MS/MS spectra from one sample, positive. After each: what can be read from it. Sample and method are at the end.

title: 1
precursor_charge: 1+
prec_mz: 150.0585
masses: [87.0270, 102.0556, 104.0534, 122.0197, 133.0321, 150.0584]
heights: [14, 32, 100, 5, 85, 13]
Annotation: The ion is C5H12NO2S+. Likely class: Carboxylic acids and derivatives. Observed at 0.7 min.
Peaks: m/z 150.0584 precursor | m/z 133.0321 C5H9O2S+ (loss of NH3) | m/z 104.0534 C4H10NS+ (loss of CH2O2) | m/z 102.0556 C4H8NO2+ (loss of CH4S) | m/z 87.0270 C4H7S+ (loss of CH5NO2)

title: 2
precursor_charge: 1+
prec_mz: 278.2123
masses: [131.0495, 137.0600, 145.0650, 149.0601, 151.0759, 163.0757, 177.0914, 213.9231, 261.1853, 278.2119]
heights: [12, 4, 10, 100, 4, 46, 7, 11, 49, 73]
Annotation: The ion is C17H28NO2+. Observed at 3.7 min.
Peaks: m/z 278.2119 precursor | m/z 261.1853 C17H25O2+ (loss of NH3) | m/z 177.0914 C11H13O2+ | m/z 163.0757 C10H11O2+ | m/z 151.0759 C9H11O2+ | m/z 149.0601 C9H9O2+ | m/z 145.0650 C10H9O+ | m/z 137.0600 C8H9O2+ | m/z 131.0495 C9H7O+

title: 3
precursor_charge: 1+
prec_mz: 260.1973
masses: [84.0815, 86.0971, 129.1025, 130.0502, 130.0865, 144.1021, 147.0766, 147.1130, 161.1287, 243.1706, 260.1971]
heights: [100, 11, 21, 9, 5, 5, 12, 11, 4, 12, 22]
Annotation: The ion is C12H26N3O3+. Likely class: Carboxylic acids and derivatives. Observed at 0.8 min.
Peaks: m/z 260.1971 precursor | m/z 243.1706 C12H23N2O3+ (loss of NH3) | m/z 161.1287 C7H17N2O2+ (loss of C5H9NO) | m/z 147.1130 C6H15N2O2+ | m/z 147.0766 C5H11N2O3+ | m/z 144.1021 C7H14NO2+ | m/z 130.0865 C6H12NO2+ | m/z 130.0502 C5H8NO3+ | m/z 129.1025 C6H13N2O+ | m/z 86.0971 C5H12N+ | m/z 84.0815 C5H10N+

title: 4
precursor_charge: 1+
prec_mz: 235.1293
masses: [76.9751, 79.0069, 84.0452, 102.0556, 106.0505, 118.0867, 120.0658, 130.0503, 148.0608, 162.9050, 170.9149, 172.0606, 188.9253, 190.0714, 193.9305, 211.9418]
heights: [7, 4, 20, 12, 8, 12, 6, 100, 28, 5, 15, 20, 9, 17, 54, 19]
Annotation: The ion is C9H19N2O5+. Likely class: Carboxylic acids and derivatives. Observed at 0.7 min.
Peaks: m/z 190.0714 C7H12NO5+ (loss of C2H7N) | m/z 172.0606 C7H10NO4+ (loss of C2H9NO) | m/z 148.0608 C5H10NO4+ (loss of C4H9NO) | m/z 130.0503 C5H8NO3+ | m/z 120.0658 C4H10NO3+ | m/z 118.0867 C5H12NO2+ | m/z 106.0505 C3H8NO3+ | m/z 102.0556 C4H8NO2+ | m/z 84.0452 C4H6NO+
Candidates for C9H15NO5 [M+NH4]+, with the chance of each: 2-(butanoylamino)pentanedioic acid, CCCC(=O)NC(CCC(=O)O)C(=O)O, p=0.30 | something else, p=0.70

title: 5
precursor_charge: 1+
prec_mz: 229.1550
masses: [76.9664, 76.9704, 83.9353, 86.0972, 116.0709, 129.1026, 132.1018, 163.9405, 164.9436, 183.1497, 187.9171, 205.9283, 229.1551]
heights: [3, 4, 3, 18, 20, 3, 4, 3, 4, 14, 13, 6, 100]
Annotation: Likely formula C11H20N2O3 ([M+H]+, ion C11H21N2O3+). Likely class: Carboxylic acids and derivatives. Observed at 1.1 min.
Peaks: m/z 229.1551 precursor | m/z 183.1497 C10H19N2O+ (loss of CH2O2) | m/z 132.1018 C6H14NO2+ (loss of C5H7NO) | m/z 129.1026 C6H13N2O+ | m/z 116.0709 C5H10NO2+ | m/z 86.0972 C5H12N+
Candidates for C11H20N2O3 [M+H]+, with the chance of each: Leucylproline, CC(C)CC(N)C(=O)N1CCCC1C(=O)O, p=0.34 | H-Ile-Pro-OH, CCC(C)C(N)C(=O)N1CCCC1C(=O)O, p=0.15 | something else, p=0.51

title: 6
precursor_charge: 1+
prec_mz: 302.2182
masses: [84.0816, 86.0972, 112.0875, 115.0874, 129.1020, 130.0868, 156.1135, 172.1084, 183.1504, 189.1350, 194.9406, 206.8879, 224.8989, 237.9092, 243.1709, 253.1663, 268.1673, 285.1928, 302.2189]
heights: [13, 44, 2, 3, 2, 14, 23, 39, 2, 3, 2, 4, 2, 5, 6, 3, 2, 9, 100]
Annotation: Likely formula C13H27N5O3 ([M+H]+, ion C13H28N5O3+). Likely class: Carboxylic acids and derivatives. Observed at 0.9 min.
Peaks: m/z 302.2189 precursor | m/z 285.1928 C13H25N4O3+ (loss of NH3) | m/z 253.1663 C12H21N4O2+ (loss of CH7NO) | m/z 243.1709 C12H23N2O3+ (loss of CH5N3) | m/z 189.1350 C7H17N4O2+ | m/z 183.1504 C10H19N2O+ | m/z 172.1084 C7H14N3O2+ | m/z 156.1135 C7H14N3O+ | m/z 130.0868 C6H12NO2+ | m/z 129.1020 C6H13N2O+ | m/z 115.0874 C5H11N2O+ | m/z 112.0875 C5H10N3+ | m/z 86.0972 C5H12N+ | m/z 84.0816 C5H10N+

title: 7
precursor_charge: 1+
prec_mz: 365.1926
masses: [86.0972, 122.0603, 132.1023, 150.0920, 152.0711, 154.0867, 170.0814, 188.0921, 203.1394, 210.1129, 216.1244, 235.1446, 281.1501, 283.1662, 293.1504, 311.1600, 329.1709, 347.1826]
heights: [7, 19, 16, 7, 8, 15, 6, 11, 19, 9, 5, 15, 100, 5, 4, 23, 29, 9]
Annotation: Likely formula C15H28N2O8 ([M+H]+, ion C15H29N2O8+). Observed at 1.0 min.
Peaks: m/z 347.1826 C15H27N2O7+ (loss of H2O) | m/z 293.1504 C15H21N2O4+ (loss of H8O4) | m/z 283.1662 C14H23N2O4+ (loss of CH6O4) | m/z 281.1501 C14H21N2O4+ (loss of CH8O4) | m/z 235.1446 C13H19N2O2+ | m/z 216.1244 C10H18NO4+ | m/z 203.1394 C9H19N2O3+ | m/z 188.0921 C8H14NO4+ | m/z 170.0814 C8H12NO3+ | m/z 154.0867 C8H12NO2+ | m/z 152.0711 C8H10NO2+ | m/z 150.0920 C9H12NO+ | m/z 132.1023 C6H14NO2+ | m/z 122.0603 C7H8NO+ | m/z 86.0972 C5H12N+

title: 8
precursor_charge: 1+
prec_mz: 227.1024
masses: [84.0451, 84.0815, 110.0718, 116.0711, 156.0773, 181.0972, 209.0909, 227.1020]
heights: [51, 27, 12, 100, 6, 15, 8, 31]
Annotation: [M+H]+ of C10H14N2O4. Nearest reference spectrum PyroGlu-Pro, O=C1CCC(C(=O)N2CCCC2C(=O)O)N1; the fit is partial, so an isomer is as likely. The spectrum does not separate it from carbidopa (CC(Cc1ccc(O)c(O)c1)(NN)C(=O)O). Belongs to Carboxylic acids and derivatives. Observed at 0.6 min.
Peaks: m/z 227.1020 precursor | m/z 181.0972 C9H13N2O2+ (loss of CH2O2) | m/z 116.0711 C5H10NO2+ | m/z 84.0815 C5H10N+ | m/z 84.0451 C4H6NO+

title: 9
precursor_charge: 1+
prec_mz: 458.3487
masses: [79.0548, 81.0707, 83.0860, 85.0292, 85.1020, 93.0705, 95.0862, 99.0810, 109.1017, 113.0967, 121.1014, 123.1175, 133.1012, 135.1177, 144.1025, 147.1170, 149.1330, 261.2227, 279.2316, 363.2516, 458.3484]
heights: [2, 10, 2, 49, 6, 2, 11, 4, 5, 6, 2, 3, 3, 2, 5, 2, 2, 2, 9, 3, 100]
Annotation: Lipid: CAR 18:1;O2 (C25H47NO6, [M+H]+). Only the carbons, unsaturation and extra oxygens of the chain are known. Observed at 4.1 min.
Peaks: m/z 458.3484 precursor | m/z 149.1330 C11H17+ | m/z 147.1170 C11H15+ | m/z 144.1025 C7H14NO2+ | m/z 135.1177 C10H15+ | m/z 133.1012 C10H13+ | m/z 123.1175 C9H15+ | m/z 121.1014 C9H13+ | m/z 113.0967 C7H13O+ | m/z 109.1017 C8H13+ | m/z 99.0810 C6H11O+ | m/z 95.0862 C7H11+ | m/z 93.0705 C7H9+ | m/z 85.1020 C6H13+ | m/z 85.0292 C4H5O2+ | m/z 83.0860 C6H11+ | m/z 81.0707 C6H9+ | m/z 79.0548 C6H7+

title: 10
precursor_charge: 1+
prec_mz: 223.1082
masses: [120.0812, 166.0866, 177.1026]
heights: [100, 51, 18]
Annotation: Glycyl-L-phenylalanine, C11H14N2O3, [M+H]+, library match (level 2). SMILES NCC(=O)NC(Cc1ccccc1)C(=O)O. (Organic acids and derivatives > Carboxylic acids and derivatives). Observed at 1.5 min.
Peaks: m/z 177.1026 C10H13N2O+ (loss of CH2O2) | m/z 166.0866 C9H12NO2+ (loss of C2H3NO) | m/z 120.0812 C8H10N+ phenylalanine immonium

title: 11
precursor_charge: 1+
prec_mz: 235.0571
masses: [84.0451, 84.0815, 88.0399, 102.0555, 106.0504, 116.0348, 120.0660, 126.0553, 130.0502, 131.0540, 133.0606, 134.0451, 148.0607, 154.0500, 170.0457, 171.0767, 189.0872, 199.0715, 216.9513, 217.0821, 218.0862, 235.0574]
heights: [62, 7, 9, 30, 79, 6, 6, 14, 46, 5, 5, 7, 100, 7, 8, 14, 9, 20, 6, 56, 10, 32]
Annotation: The ion is C6H13KN4NaO2+. Another ion of the same compound would help confirm this. Observed at 0.6 min.
Peaks: m/z 235.0574 precursor | m/z 102.0555 C4H8NO2+ | m/z 88.0399 C3H6NO2+ | m/z 84.0815 C5H10N+ | m/z 84.0451 C4H6NO+

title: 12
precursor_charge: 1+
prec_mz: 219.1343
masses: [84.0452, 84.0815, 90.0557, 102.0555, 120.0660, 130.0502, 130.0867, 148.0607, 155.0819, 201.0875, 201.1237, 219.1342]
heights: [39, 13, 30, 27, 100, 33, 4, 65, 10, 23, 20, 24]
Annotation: Likely formula C9H18N2O4 ([M+H]+, ion C9H19N2O4+). Likely class: Carboxylic acids and derivatives. Observed at 0.6 min.
Peaks: m/z 219.1342 precursor | m/z 201.1237 C9H17N2O3+ (loss of H2O) | m/z 155.0819 C7H11N2O2+ (loss of C2H8O2) | m/z 148.0607 C5H10NO4+ (loss of C4H9N) | m/z 130.0867 C6H12NO2+ (loss of C3H7NO2) | m/z 130.0502 C5H8NO3+ (loss of C4H11NO) | m/z 120.0660 C4H10NO3+ (loss of C5H9NO) | m/z 102.0555 C4H8NO2+ | m/z 90.0557 C3H8NO2+ | m/z 84.0815 C5H10N+ | m/z 84.0452 C4H6NO+
Candidates for C9H18N2O4 [M+H]+, with the chance of each: valylthreonine, CC(C)C(N)C(=O)NC(C(=O)O)C(C)O, p=0.19 | something else, p=0.81

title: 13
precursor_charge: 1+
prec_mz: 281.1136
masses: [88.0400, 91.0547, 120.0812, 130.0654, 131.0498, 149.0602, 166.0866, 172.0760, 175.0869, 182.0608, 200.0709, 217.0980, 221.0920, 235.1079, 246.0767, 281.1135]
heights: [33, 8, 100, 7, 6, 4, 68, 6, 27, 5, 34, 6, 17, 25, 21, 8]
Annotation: [M+H]+ of Asp-Phe (C13H16N2O5); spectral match. c1ccc(CC(N=C(O)C(N)CC(=O)O)C(=O)O)cc1. Class: Organic acids and derivatives / Carboxylic acids and derivatives. Observed at 2.0 min.
Peaks: m/z 281.1135 precursor | m/z 246.0767 C13H12NO4+ (loss of H2O + NH3) | m/z 235.1079 C12H15N2O3+ (loss of CH2O2) | m/z 217.0980 C12H13N2O2+ (loss of CH2O2 + H2O) | m/z 200.0709 C12H10NO2+ (loss of CH7NO3) | m/z 182.0608 C12H8NO+ (loss of CH9NO4) | m/z 175.0869 C10H11N2O+ | m/z 172.0760 C11H10NO+ | m/z 166.0866 C9H12NO2+ | m/z 149.0602 C9H9O2+ | m/z 131.0498 C9H7O+ | m/z 130.0654 C9H8N+ | m/z 120.0812 C8H10N+ phenylalanine immonium | m/z 91.0547 C7H7+ benzyl/tropylium | m/z 88.0400 C3H6NO2+

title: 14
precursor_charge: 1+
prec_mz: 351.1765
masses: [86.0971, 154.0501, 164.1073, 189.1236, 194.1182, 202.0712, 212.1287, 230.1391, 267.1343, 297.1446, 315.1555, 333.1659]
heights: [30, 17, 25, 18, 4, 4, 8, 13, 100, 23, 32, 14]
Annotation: Likely formula C14H26N2O8 ([M+H]+, ion C14H27N2O8+). Likely class: Carboxylic acids and derivatives. Observed at 0.9 min.
Peaks: m/z 267.1343 C13H19N2O4+ (loss of CH8O4) | m/z 230.1391 C11H20NO4+ | m/z 212.1287 C11H18NO3+ | m/z 202.0712 C8H12NO5+ | m/z 194.1182 C11H16NO2+ | m/z 189.1236 C8H17N2O3+ | m/z 164.1073 C10H14NO+ | m/z 154.0501 C7H8NO3+ | m/z 86.0971 C5H12N+
Candidates for C14H26N2O8 [M+H]+, with the chance of each: CC(C)CC(NCC(=O)C(O)C(O)C(O)CO)C(=O)NCC(=O)O (in silico), p=0.10 | CC(C)CC(NC(C=O)C(O)C(O)C(O)CO)C(=O)NCC(=O)O (in silico), p=0.03 | something else, p=0.87

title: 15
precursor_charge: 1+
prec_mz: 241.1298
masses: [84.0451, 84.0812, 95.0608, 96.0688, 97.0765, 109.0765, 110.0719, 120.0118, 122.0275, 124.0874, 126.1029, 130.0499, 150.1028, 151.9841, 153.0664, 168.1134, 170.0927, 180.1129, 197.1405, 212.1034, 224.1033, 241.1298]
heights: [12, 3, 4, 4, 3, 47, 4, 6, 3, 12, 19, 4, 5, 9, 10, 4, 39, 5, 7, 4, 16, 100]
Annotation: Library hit: Anserine; C10H16N4O3; [M+H]+; Cn1cncc1CC(NC(=O)CCN)C(=O)O. Class: Organic acids and derivatives > Peptidomimetics. Observed at 0.6 min.
Peaks: m/z 241.1298 precursor | m/z 224.1033 C10H14N3O3+ (loss of NH3) | m/z 212.1034 C9H14N3O3+ (loss of CH3N) | m/z 197.1405 C9H17N4O+ (loss of CO2) | m/z 170.0927 C7H12N3O2+ (loss of C3H5NO) | m/z 168.1134 C8H14N3O+ (loss of C2H3NO2) | m/z 153.0664 C7H9N2O2+ (loss of C3H8N2O) | m/z 150.1028 C8H12N3+ (loss of C2H5NO3) | m/z 126.1029 C6H12N3+ | m/z 124.0874 C6H10N3+ | m/z 110.0719 C5H8N3+ histidine immonium | m/z 109.0765 C6H9N2+ | m/z 97.0765 C5H9N2+ | m/z 95.0608 C5H7N2+

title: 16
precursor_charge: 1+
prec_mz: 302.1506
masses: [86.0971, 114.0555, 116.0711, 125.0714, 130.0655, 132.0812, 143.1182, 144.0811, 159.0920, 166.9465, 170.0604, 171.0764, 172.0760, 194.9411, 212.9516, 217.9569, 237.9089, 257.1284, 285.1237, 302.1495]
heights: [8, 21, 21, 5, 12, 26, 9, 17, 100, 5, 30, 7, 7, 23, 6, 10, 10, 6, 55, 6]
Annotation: [M+H]+ of C16H19N3O3: trp-pro, NC(Cc1c[nH]c2ccccc12)C(=O)N1CCCC1C(=O)O, or an isomer much like it. Likely class: Carboxylic acids and derivatives. Observed at 3.0 min.
Peaks: m/z 302.1495 precursor | m/z 172.0760 C11H10NO+ | m/z 171.0764 C7H11N2O3+ | m/z 170.0604 C11H8NO+ | m/z 159.0920 C10H11N2+ | m/z 144.0811 C10H10N+ | m/z 143.1182 C7H15N2O+ | m/z 132.0812 C9H10N+ | m/z 130.0655 C9H8N+ | m/z 125.0714 C6H9N2O+ | m/z 116.0711 C5H10NO2+ | m/z 114.0555 C5H8NO2+ | m/z 86.0971 C5H12N+
Candidates for C16H19N3O3 [M+H]+, with the chance of each: trp-pro, NC(Cc1c[nH]c2ccccc12)C(=O)N1CCCC1C(=O)O, p=0.91 | something else, p=0.09

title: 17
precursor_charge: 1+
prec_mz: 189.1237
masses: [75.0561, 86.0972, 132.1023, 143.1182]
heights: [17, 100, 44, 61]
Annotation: Likely formula C8H16N2O3 ([M+H]+, ion C8H17N2O3+). Likely class: Carboxylic acids and derivatives. Observed at 1.0 min.
Peaks: m/z 143.1182 C7H15N2O+ (loss of CH2O2) | m/z 132.1023 C6H14NO2+ (loss of C2H3NO) | m/z 86.0972 C5H12N+ | m/z 75.0561 C2H7N2O+
Candidates for C8H16N2O3 [M+H]+, with the chance of each: Gly-Ile, CCC(C)C(NC(=O)CN)C(=O)O, p=0.16 | Gly-Leu, CC(C)CC(NC(=O)CN)C(=O)O, p=0.12 | something else, p=0.72

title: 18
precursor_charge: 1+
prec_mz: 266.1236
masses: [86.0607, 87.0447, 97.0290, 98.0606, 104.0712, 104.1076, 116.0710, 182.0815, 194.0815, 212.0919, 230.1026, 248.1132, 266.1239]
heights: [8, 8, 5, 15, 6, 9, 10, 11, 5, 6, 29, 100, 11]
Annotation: Likely formula C10H19NO7 ([M+H]+, ion C10H20NO7+). Likely class: Carboxylic acids and derivatives. Observed at 0.6 min.
Peaks: m/z 266.1239 precursor | m/z 248.1132 C10H18NO6+ (loss of H2O) | m/z 230.1026 C10H16NO5+ (loss of 2 H2O) | m/z 212.0919 C10H14NO4+ (loss of 3 H2O) | m/z 194.0815 C10H12NO3+ (loss of H8O4) | m/z 182.0815 C9H12NO3+ (loss of CH8O4) | m/z 116.0710 C5H10NO2+ | m/z 104.1076 C5H14NO+ | m/z 104.0712 C4H10NO2+ | m/z 98.0606 C5H8NO+ | m/z 97.0290 C5H5O2+ | m/z 87.0447 C4H7O2+ | m/z 86.0607 C4H8NO+
Candidates for C10H19NO7 [M+H]+, with the chance of each: 1-[(3-carboxypropyl)amino]-1-deoxy-fructofuranose, O=C(O)CCCNCC1(O)OC(CO)C(O)C1O, p=0.30 | O=C(O)CCCNCC1(O)OCC(O)C(O)C1O, p=0.09 | O=C(O)CCCNC1C(O)OC(CO)C(O)C1O, p=0.06 | O=C(O)CCCNCC(=O)C(O)C(O)C(O)CO, p=0.04 | O=C(O)CCCNCC1OC(O)(CO)C(O)C1O, p=0.03 | something else, p=0.48

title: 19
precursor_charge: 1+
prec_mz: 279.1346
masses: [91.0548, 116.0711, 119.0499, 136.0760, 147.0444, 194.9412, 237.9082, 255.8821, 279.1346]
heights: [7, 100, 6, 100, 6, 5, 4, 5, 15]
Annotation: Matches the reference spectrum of tyrosyl-proline. Formula C14H18N2O4, ion [M+H]+, structure NC(Cc1ccc(O)cc1)C(=O)N1CCCC1C(=O)O. Compound class: Organic acids and derivatives / Carboxylic acids and derivatives. Observed at 1.3 min.
Peaks: m/z 279.1346 precursor | m/z 147.0444 C9H7O2+ | m/z 136.0760 C8H10NO+ tyrosine immonium | m/z 119.0499 C8H7O+ | m/z 116.0711 C5H10NO2+ | m/z 91.0548 C7H7+ benzyl/tropylium

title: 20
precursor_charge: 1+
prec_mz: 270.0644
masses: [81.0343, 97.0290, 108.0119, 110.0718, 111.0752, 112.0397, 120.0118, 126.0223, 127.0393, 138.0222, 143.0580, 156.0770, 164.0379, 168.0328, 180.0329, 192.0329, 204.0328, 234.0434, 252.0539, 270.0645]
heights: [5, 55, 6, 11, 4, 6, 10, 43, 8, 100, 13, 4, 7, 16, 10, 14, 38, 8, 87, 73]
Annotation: The ion is C8H16NO7S+. Likely class: Organic sulfonic acids and derivatives. Observed at 0.6 min.
Peaks: m/z 270.0645 precursor | m/z 252.0539 C8H14NO6S+ (loss of H2O) | m/z 234.0434 C8H12NO5S+ (loss of 2 H2O) | m/z 204.0328 C7H10NO4S+ (loss of CH6O3) | m/z 192.0329 C6H10NO4S+ (loss of C2H6O3) | m/z 180.0329 C5H10NO4S+ (loss of C3H6O3) | m/z 168.0328 C4H10NO4S+ | m/z 164.0379 C5H10NO3S+ | m/z 138.0222 C3H8NO3S+ | m/z 127.0393 C6H7O3+ | m/z 126.0223 C2H8NO3S+ | m/z 120.0118 C3H6NO2S+ | m/z 112.0397 C5H6NO2+ | m/z 108.0119 C2H6NO2S+ | m/z 97.0290 C5H5O2+ | m/z 81.0343 C5H5O+

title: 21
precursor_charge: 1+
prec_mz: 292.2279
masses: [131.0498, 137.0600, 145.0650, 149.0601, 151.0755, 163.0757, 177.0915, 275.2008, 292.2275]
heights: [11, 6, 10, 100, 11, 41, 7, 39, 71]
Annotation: The ion is C18H30NO2+. Observed at 3.9 min.
Peaks: m/z 292.2275 precursor | m/z 177.0915 C11H13O2+ | m/z 163.0757 C10H11O2+ | m/z 151.0755 C9H11O2+ | m/z 149.0601 C9H9O2+ | m/z 145.0650 C10H9O+ | m/z 137.0600 C8H9O2+ | m/z 131.0498 C9H7O+

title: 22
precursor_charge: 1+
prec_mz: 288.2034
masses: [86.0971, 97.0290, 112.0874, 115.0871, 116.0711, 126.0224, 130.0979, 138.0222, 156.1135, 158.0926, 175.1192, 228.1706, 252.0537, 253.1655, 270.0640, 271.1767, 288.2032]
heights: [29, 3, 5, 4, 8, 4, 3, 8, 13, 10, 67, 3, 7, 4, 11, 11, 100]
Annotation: Formula C12H25N5O3, ion [M+H]+. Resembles isoleucylarginine (CCC(C)C(N)C(=O)NC(CCCN=C(N)N)C(=O)O) but not peak for peak; possibly an isomer. Class: Organic acids and derivatives / Carboxylic acids and derivatives. Observed at 0.8 min.
Peaks: m/z 288.2032 precursor | m/z 175.1192 C6H15N4O2+ | m/z 158.0926 C6H12N3O2+ | m/z 156.1135 C7H14N3O+ | m/z 130.0979 C5H12N3O+ | m/z 116.0711 C5H10NO2+ | m/z 115.0871 C5H11N2O+ | m/z 112.0874 C5H10N3+ | m/z 86.0971 C5H12N+

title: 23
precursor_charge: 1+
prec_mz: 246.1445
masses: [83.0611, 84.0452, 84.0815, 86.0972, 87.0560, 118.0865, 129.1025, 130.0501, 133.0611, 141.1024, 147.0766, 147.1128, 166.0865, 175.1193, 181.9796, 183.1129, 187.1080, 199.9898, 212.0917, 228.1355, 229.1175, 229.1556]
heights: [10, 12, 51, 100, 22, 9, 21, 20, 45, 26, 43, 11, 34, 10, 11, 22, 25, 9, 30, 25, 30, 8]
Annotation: Likely formula C10H19N3O4 ([M+H]+, ion C10H20N3O4+). Likely class: Carboxylic acids and derivatives. Observed at 0.7 min.
Peaks: m/z 228.1355 C10H18N3O3+ (loss of H2O) | m/z 187.1080 C8H15N2O3+ (loss of C2H5NO) | m/z 183.1129 C9H15N2O2+ (loss of CH5NO2) | m/z 166.0865 C9H12NO2+ (loss of CH8N2O2) | m/z 147.1128 C6H15N2O2+ (loss of C4H5NO2) | m/z 147.0766 C5H11N2O3+ (loss of C5H9NO) | m/z 141.1024 C7H13N2O+ | m/z 133.0611 C4H9N2O3+ | m/z 130.0501 C5H8NO3+ | m/z 129.1025 C6H13N2O+ | m/z 118.0865 C5H12NO2+ | m/z 87.0560 C3H7N2O+ | m/z 86.0972 C5H12N+ | m/z 84.0815 C5H10N+ | m/z 84.0452 C4H6NO+ | m/z 83.0611 C4H7N2+

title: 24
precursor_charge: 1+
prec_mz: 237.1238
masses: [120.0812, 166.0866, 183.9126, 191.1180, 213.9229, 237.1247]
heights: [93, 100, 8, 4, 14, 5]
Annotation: Likely formula C12H16N2O3 ([M+H]+, ion C12H17N2O3+). Likely class: Carboxylic acids and derivatives. Observed at 1.6 min.
Peaks: m/z 237.1247 precursor | m/z 191.1180 C11H15N2O+ (loss of CH2O2) | m/z 166.0866 C9H12NO2+ (loss of C3H5NO) | m/z 120.0812 C8H10N+
Candidates for C12H16N2O3 [M+H]+, with the chance of each: Ala-phe, CC(N)C(=O)NC(Cc1ccccc1)C(=O)O, p=0.30 | something else, p=0.70

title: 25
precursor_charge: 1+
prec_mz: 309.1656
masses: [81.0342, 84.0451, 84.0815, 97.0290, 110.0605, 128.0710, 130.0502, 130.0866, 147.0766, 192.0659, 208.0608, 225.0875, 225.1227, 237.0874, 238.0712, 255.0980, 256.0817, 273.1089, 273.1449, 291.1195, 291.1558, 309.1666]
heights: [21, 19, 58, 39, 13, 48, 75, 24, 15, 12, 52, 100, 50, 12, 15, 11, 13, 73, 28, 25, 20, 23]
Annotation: Likely formula C12H24N2O7 ([M+H]+, ion C12H25N2O7+). Observed at 0.6 min.
Peaks: m/z 309.1666 precursor | m/z 291.1558 C12H23N2O6+ (loss of H2O) | m/z 225.0875 C10H13N2O4+ (loss of C2H12O3) | m/z 192.0659 C10H10NO3+ | m/z 147.0766 C5H11N2O3+ | m/z 130.0866 C6H12NO2+ | m/z 130.0502 C5H8NO3+ | m/z 128.0710 C6H10NO2+ | m/z 110.0605 C6H8NO+ | m/z 97.0290 C5H5O2+ | m/z 84.0815 C5H10N+ | m/z 84.0451 C4H6NO+ | m/z 81.0342 C5H5O+
Candidates for C12H24N2O7 [M+H]+, with the chance of each: fructosyl-lysine, NC(CCCCNCC(=O)C(O)C(O)C(O)CO)C(=O)O, p=0.27 | e-Fructoselysine, NC(CCCCNCC1(O)OC(CO)C(O)C1O)C(=O)O, p=0.04 | something else, p=0.69

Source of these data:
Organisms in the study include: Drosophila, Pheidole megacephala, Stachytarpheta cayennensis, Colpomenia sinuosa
Mass spectrometer: Q Exactive
Preparation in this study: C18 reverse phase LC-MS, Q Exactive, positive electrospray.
Sample metadata: material: insect; method: C18 reverse phase, positive mode, Q Exactive; extract: methanol-water (4:1); latitude and longitude as deposited: 21.64 N, 158.06 E
Title: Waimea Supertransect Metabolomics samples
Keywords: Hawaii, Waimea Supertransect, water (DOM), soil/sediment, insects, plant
